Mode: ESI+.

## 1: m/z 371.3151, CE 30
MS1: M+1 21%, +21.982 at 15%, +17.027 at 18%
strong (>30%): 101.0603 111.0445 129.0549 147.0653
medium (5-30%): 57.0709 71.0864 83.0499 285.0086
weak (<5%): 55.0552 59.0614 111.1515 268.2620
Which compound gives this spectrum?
[M+H]+ of Di(2-ethylhexyl) adipate (C22H42O4); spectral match. CCCCC(CC)COC(=O)CCCCC(=O)OCC(CC)CCCC. (Lipids and lipid-like molecules > Fatty Acyls). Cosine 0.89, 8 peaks. Retention 1.8 min.
Assigned peaks: 55.0552: C4H7+; 57.0709: C4H9+ (piece *CCCC); 71.0864: C5H11+; 83.0499: C5H7O+; 101.0603: C5H9O2+; 111.0445: C6H7O2+; 129.0549: C6H9O3+; 147.0653: C6H11O4+

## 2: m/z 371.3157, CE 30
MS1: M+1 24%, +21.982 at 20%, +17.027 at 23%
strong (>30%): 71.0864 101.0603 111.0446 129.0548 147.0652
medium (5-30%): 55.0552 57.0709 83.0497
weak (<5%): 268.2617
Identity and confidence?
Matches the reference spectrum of Di(2-ethylhexyl) adipate. Formula C22H42O4, ion [M+H]+, structure CCCCC(CC)COC(=O)CCCCC(=O)OCC(CC)CCCC. Belongs to Fatty Acyls. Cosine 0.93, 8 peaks. Retention 2.1 min.
Assigned peaks: 55.0552: C4H7+; 57.0709: C4H9+ (piece *CCCC); 71.0864: C5H11+; 83.0497: C5H7O+; 101.0603: C5H9O2+; 111.0446: C6H7O2+; 129.0548: C6H9O3+; 147.0652: C6H11O4+

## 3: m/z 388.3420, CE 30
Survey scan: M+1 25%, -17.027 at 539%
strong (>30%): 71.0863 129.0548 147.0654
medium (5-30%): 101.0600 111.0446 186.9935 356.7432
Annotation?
Best structure, with high confidence: Di(2-ethylhexyl) adipate, CCCCC(CC)COC(=O)CCCCC(=O)OCC(CC)CCCC (C22H42O4, [M+NH4]+). Likely class: Fatty Acyls. Retention 1.9 min.
Chance of each structure for C22H42O4 [M+NH4]+: Di(2-ethylhexyl) adipate, CCCCC(CC)COC(=O)CCCCC(=O)OCC(CC)CCCC (0.92); not listed (0.08)
Assigned peaks: 71.0863: C5H11+; 101.0600: C5H9O2+; 111.0446: C6H7O2+; 129.0548: C6H9O3+; 147.0654: C6H11O4+

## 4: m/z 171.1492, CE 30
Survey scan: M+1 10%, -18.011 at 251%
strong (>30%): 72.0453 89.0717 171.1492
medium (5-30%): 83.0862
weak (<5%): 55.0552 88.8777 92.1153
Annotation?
Ion C9H19N2O+, likely [M+H]+ of C9H18N2O; structure open. Retention 2.2 min.
Chance of each structure for C9H18N2O [M+H]+: 3-Cyclohexyl-1,1-dimethylurea, CN(C)C(=O)NC1CCCCC1 (0.28); not listed (0.72)
Assigned peaks: 55.0552: C4H7+; 72.0453: C3H6NO+; 83.0862: C6H11+; 89.0717: C3H9N2O+; 171.1492: C9H19N2O+ precursor

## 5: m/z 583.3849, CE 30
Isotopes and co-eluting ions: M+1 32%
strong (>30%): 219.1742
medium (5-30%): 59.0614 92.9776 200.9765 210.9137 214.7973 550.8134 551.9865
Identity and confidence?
Unassigned. Retention 1.8 min.

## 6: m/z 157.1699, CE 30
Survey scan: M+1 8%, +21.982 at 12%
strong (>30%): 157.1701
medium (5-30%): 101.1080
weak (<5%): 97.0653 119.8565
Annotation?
Ion formula C9H21N2+; adduct and structure open. Retention 1.8 min.
Assigned peaks: 101.1080: C5H13N2+; 157.1701: C9H21N2+ precursor

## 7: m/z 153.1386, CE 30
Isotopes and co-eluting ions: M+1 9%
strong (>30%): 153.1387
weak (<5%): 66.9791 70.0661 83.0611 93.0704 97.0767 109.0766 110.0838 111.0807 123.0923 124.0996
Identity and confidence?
Ion formula C9H17N2+; adduct and structure open. Retention 2.0 min.
Assigned peaks: 70.0661: C4H8N+; 83.0611: C4H7N2+; 93.0704: C7H9+; 97.0767: C5H9N2+; 109.0766: C6H9N2+; 123.0923: C7H11N2+; 153.1387: C9H17N2+ precursor

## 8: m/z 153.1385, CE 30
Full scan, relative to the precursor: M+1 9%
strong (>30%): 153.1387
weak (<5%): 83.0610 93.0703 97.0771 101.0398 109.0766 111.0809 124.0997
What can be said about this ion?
Ion formula C9H17N2+; adduct and structure open. Retention 1.9 min.
Assigned peaks: 83.0610: C4H7N2+; 93.0703: C7H9+; 97.0771: C5H9N2+; 109.0766: C6H9N2+; 153.1387: C9H17N2+ precursor

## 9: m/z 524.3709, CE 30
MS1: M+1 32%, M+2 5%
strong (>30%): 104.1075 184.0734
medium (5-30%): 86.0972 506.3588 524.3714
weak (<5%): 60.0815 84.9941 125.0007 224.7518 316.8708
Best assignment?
[M+H]+ of LPC 18:0, C26H54NO7P (rule-based lipid annotation). Retention 1.8 min.
Assigned peaks: 60.0815: C3H10N+; 86.0972: C5H12N+; 104.1075: C5H14NO+; 125.0007: C2H6O4P+; 184.0734: C5H15NO4P+; 524.3714: C26H55NO7P+ precursor

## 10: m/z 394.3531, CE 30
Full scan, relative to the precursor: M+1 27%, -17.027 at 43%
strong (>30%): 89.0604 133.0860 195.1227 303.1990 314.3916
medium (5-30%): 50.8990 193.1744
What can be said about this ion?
Ion C21H48NO5+, likely [M+NH4]+ of C21H44O5; structure open. Likely class: Organooxygen compounds. Retention 1.9 min.
Chance of each structure for C21H44O5 [M+NH4]+: 2-[2-[2-(2-tridecoxyethoxy)ethoxy]ethoxy]ethanol, CCCCCCCCCCCCCOCCOCCOCCOCCO (0.13); 2-[2-[2-(2-tridecan-7-yloxyethoxy)ethoxy]ethoxy]ethanol, CCCCCCC(CCCCCC)OCCOCCOCCOCCO (0.06); CCCCCCCCCCCC(C)OCCOCCOCCOCCO (in silico) (0.04); not listed (0.77)
Assigned peaks: 195.1227: C8H19O5+

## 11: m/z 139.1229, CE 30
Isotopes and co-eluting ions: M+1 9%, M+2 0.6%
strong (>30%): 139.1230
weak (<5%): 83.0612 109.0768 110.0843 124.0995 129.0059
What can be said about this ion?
Ion C8H15N2+, likely [M+H]+ of C8H14N2; structure open. Retention 1.7 min.
Assigned peaks: 83.0612: C4H7N2+; 109.0768: C6H9N2+; 139.1230: C8H15N2+ precursor

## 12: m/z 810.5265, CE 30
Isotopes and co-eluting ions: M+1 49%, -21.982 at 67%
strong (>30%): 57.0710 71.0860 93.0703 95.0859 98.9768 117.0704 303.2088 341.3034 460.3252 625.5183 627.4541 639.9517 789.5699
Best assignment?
Lipid: PS 38:5 (C44H76NO10P, [M+H]+). Retention 2.2 min.
Assigned peaks: 57.0710: C4H9+; 71.0860: C5H11+; 93.0703: C7H9+; 95.0859: C7H11+; 117.0704: C9H9+; 303.2088: C16H32O3P+; 627.4541: C39H64O4P+

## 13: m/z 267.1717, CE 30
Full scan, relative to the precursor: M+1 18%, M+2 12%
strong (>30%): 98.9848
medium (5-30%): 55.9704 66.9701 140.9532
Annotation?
Ion formula C12H28O4P+; adduct and structure open. Likely class: Organic phosphoric acids and derivatives. Retention 1.7 min.
Chance of each structure for C12H27O4P [M+H]+: Tributyl phosphate, CCCCOP(=O)(OCCCC)OCCCC (0.34); Triisobutyl phosphate, CC(C)COP(=O)(OCC(C)C)OCC(C)C (0.06); not listed (0.60)
Assigned peaks: 98.9848: H4O4P+

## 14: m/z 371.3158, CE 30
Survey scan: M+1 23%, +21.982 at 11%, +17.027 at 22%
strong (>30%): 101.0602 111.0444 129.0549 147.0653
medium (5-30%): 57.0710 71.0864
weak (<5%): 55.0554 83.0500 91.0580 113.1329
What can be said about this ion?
[M+H]+, C22H42O4, CCCCC(CC)COC(=O)CCCCC(=O)OCC(CC)CCCC, Di(2-ethylhexyl) adipate [level 2] A positional isomer or stereoisomer could give the same spectrum. (Lipids and lipid-like molecules / Fatty Acyls). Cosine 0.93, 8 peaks. Retention 1.9 min.
Assigned peaks: 55.0554: C4H7+; 57.0710: C4H9+ (piece *CCCC); 71.0864: C5H11+; 83.0500: C5H7O+; 101.0602: C5H9O2+; 111.0444: C6H7O2+; 129.0549: C6H9O3+; 147.0653: C6H11O4+

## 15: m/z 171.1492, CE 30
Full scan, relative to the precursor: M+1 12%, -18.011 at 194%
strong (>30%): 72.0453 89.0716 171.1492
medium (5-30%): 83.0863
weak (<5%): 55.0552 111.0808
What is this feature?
Ion C9H19N2O+, likely [M+H]+ of C9H18N2O; structure open. Retention 1.8 min.
Chance of each structure for C9H18N2O [M+H]+: 3-Cyclohexyl-1,1-dimethylurea, CN(C)C(=O)NC1CCCCC1 (0.28); not listed (0.72)
Assigned peaks: 55.0552: C4H7+; 72.0453: C3H6NO+; 83.0863: C6H11+; 89.0716: C3H9N2O+; 111.0808: C7H11O+; 171.1492: C9H19N2O+ precursor

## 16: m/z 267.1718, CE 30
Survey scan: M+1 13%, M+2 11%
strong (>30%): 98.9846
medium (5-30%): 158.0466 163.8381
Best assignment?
Ion formula C12H28O4P+; adduct and structure open. Likely class: Organic phosphoric acids and derivatives. Retention 2.0 min.
Chance of each structure for C12H27O4P [M+H]+: Tributyl phosphate, CCCCOP(=O)(OCCCC)OCCCC (0.33); Triisobutyl phosphate, CC(C)COP(=O)(OCC(C)C)OCC(C)C (0.06); not listed (0.61)
Assigned peaks: 98.9846: H4O4P+

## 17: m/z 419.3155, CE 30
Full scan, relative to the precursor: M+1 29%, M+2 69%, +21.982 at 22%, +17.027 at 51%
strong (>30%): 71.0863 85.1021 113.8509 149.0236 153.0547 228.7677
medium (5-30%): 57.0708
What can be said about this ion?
Ion C26H43O4+, likely [M+H]+ of C26H42O4; structure open. Retention 2.1 min.
Chance of each structure for C26H42O4 [M+H]+: Diisononyl phthalate, CC(C)CCCCCCOC(=O)c1ccccc1C(=O)OCCCCCCC(C)C (0.17); Dinonyl phthalate, CCCCCCCCCOC(=O)c1ccccc1C(=O)OCCCCCCCCC (0.04); Octyl decyl phthalate, CCCCCCCCCCOC(=O)c1ccccc1C(=O)OCCCCCCCC (0.04); not listed (0.75)
Assigned peaks: 57.0708: C4H9+; 71.0863: C5H11+; 85.1021: C6H13+; 149.0236: C8H5O3+; 153.0547: C8H9O3+

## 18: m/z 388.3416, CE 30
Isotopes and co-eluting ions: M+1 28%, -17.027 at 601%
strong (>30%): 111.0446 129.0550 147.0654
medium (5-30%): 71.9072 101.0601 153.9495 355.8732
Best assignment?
Best structure, with high confidence: Di(2-ethylhexyl) adipate, CCCCC(CC)COC(=O)CCCCC(=O)OCC(CC)CCCC (C22H42O4, [M+NH4]+). Likely class: Fatty Acyls. Retention 1.8 min.
Chance of each structure for C22H42O4 [M+NH4]+: Di(2-ethylhexyl) adipate, CCCCC(CC)COC(=O)CCCCC(=O)OCC(CC)CCCC (0.90); not listed (0.10)
Assigned peaks: 101.0601: C5H9O2+; 111.0446: C6H7O2+; 129.0550: C6H9O3+; 147.0654: C6H11O4+

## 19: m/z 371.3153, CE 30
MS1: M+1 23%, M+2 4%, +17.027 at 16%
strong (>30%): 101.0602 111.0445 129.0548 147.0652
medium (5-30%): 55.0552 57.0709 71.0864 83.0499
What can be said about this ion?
Di(2-ethylhexyl) adipate, C22H42O4, [M+H]+, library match (level 2). SMILES CCCCC(CC)COC(=O)CCCCC(=O)OCC(CC)CCCC. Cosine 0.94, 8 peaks. Retention 2.2 min.
Assigned peaks: 55.0552: C4H7+; 57.0709: C4H9+ (piece *CCCC); 71.0864: C5H11+; 83.0499: C5H7O+; 101.0602: C5H9O2+; 111.0445: C6H7O2+; 129.0548: C6H9O3+; 147.0652: C6H11O4+

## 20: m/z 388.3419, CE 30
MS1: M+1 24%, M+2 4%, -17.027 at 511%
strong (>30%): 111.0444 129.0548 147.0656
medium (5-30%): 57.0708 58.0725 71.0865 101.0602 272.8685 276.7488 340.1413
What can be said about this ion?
Ion formula C22H46NO4+; adduct and structure open. Likely class: Fatty Acyls. Retention 2.1 min.
Assigned peaks: 57.0708: C4H9+; 71.0865: C5H11+; 101.0602: C5H9O2+; 111.0444: C6H7O2+; 129.0548: C6H9O3+; 147.0656: C6H11O4+

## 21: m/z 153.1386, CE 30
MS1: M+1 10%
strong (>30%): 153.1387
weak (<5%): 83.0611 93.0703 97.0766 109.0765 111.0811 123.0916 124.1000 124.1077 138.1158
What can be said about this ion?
Ion formula C9H17N2+; adduct and structure open. Retention 2.2 min.
Assigned peaks: 83.0611: C4H7N2+; 93.0703: C7H9+; 97.0766: C5H9N2+; 109.0765: C6H9N2+; 123.0916: C7H11N2+; 153.1387: C9H17N2+ precursor

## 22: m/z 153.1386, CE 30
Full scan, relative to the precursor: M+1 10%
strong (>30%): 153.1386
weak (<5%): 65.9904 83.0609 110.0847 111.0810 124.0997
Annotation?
Ion formula C9H17N2+; adduct and structure open. Retention 1.7 min.
Assigned peaks: 83.0609: C4H7N2+; 153.1386: C9H17N2+ precursor

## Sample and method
Organism: Homo sapiens
Instrument: Thermo Q Exactive Orbitrap
Study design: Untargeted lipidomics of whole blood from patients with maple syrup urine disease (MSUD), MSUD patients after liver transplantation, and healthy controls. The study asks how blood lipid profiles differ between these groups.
Sample metadata: method: reversed-phase C18, positive mode; material: whole blood; extract: methanol; clinical group: maple syrup urine disease; sample source: Whole blood
Study: Untargeted lipidomics characterization of blood samples from patients with maple syrup urine disease (MSUD) in comparison to healthy controls
